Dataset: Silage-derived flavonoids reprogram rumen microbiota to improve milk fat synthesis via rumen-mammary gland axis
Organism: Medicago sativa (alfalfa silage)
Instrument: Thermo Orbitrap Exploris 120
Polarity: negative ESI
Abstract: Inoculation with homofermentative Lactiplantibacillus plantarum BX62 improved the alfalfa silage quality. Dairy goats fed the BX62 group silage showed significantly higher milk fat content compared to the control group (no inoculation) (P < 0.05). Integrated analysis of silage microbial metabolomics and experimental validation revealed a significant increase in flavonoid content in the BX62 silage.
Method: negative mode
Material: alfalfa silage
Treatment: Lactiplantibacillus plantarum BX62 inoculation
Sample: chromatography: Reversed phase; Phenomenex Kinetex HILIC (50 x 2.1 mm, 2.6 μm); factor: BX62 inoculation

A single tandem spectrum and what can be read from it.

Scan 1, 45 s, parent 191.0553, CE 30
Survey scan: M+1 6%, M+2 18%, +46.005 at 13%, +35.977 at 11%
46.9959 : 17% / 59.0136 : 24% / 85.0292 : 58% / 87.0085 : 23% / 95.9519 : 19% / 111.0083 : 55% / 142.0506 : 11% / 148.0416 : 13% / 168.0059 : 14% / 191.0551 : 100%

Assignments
1 (191.0553): Composition C7H11O6-; not identified further. Estimated probability 0.99.
Annotated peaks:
  191.0551 C7H11O6- (precursor)
  111.0083 C5H3O3- (loss of C2H8O3)
  87.0085 C3H3O3- (loss of C4H8O3)
  85.0292 C4H5O2- (loss of C3H6O4)
  59.0136 C2H3O2- (loss of C5H8O4)
